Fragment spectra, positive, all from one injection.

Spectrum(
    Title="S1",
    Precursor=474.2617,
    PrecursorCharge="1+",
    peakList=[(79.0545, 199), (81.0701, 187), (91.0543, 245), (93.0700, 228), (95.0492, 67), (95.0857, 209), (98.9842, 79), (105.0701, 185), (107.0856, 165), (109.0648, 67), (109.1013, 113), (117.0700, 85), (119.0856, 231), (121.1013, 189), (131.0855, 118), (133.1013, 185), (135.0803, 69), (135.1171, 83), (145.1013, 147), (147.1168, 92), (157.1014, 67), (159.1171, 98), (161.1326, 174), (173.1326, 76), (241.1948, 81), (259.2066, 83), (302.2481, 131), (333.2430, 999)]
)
Fragments are those of a lysophosphatidylethanolamine. Mass fits LPE 18:4, C23H40NO7P, as [M+H]+. Double-bond position and branching are not determined. Retention time: 558 s.
Annotated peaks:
  79.0545: C6H7+
  81.0701: C6H9+
  91.0543: C7H7+
  93.0700: C7H9+
  95.0492: C6H7O+
  95.0857: C7H11+
  98.9842: H4O4P+
  105.0701: C8H9+
  107.0856: C8H11+
  109.0648: C7H9O+
  109.1013: C8H13+
  117.0700: C9H9+
  119.0856: C9H11+
  121.1013: C9H13+
  131.0855: C10H11+
  133.1013: C10H13+
  135.0803: C9H11O+
  135.1171: C10H15+
  145.1013: C11H13+
  147.1168: C11H15+
  157.1014: C12H13+
  159.1171: C12H15+
  161.1326: C12H17+
  173.1326: C13H17+
  241.1948: C18H25+
  259.2066: C18H27O+
  302.2481: C20H32NO+
  333.2430: C21H33O3+

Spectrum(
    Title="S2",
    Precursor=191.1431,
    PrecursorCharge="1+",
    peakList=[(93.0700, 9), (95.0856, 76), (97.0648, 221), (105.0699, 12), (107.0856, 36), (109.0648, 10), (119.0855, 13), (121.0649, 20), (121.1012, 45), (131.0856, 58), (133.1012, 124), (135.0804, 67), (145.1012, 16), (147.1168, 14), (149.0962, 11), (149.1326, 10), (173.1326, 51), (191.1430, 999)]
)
Composition C13H19O+; not identified further. Retention time: 560 s.
Annotated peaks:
  95.0856: C7H11+ (loss of C6H8O)
  97.0648: C6H9O+ (loss of C7H10)
  105.0699: C8H9+ (loss of C5H10O)
  107.0856: C8H11+ (loss of C5H8O)
  109.0648: C7H9O+ (loss of C6H10)
  119.0855: C9H11+ (loss of C4H8O)
  121.0649: C8H9O+ (loss of C5H10)
  121.1012: C9H13+ (loss of C4H6O)
  131.0856: C10H11+ (loss of C3H8O)
  133.1012: C10H13+ (loss of C3H6O)
  135.0804: C9H11O+ (loss of C4H8)
  145.1012: C11H13+ (loss of C2H6O)
  147.1168: C11H15+ (loss of C2H4O)
  149.0962: C10H13O+ (loss of C3H6)
  149.1326: C11H17+ (loss of C2H2O)
  173.1326: C13H17+ (loss of H2O)
  191.1430: precursor

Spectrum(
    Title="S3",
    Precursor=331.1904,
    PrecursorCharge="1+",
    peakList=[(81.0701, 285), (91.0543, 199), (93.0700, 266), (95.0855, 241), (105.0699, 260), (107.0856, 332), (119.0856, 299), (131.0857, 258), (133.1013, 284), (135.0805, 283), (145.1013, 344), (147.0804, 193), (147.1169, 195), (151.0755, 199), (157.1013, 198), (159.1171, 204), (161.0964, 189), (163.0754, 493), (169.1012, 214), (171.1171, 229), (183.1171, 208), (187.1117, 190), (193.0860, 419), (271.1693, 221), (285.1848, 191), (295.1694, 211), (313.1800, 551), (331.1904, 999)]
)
Composition C20H27O4+; not identified further. Retention time: 560 s.
Annotated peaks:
  81.0701: C6H9+
  91.0543: C7H7+
  93.0700: C7H9+
  95.0855: C7H11+
  105.0699: C8H9+
  107.0856: C8H11+
  119.0856: C9H11+
  131.0857: C10H11+
  133.1013: C10H13+
  135.0805: C9H11O+
  145.1013: C11H13+
  147.0804: C10H11O+
  147.1169: C11H15+
  151.0755: C9H11O2+
  157.1013: C12H13+
  159.1171: C12H15+
  161.0964: C11H13O+
  163.0754: C10H11O2+
  169.1012: C13H13+
  171.1171: C13H15+
  183.1171: C14H15+
  187.1117: C13H15O+
  193.0860: C11H13O3+
  271.1693: C18H23O2+ (loss of C2H4O2)
  285.1848: C19H25O2+ (loss of CH2O2)
  295.1694: C20H23O2+ (loss of 2 H2O)
  313.1800: C20H25O3+ (loss of H2O)
  331.1904: precursor

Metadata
Source given for the study: Ocean Environmental Samples
Instrument: Q Exactive
Method: Q Exactive
Data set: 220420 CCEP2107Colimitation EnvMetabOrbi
Tags: Ocean
Repository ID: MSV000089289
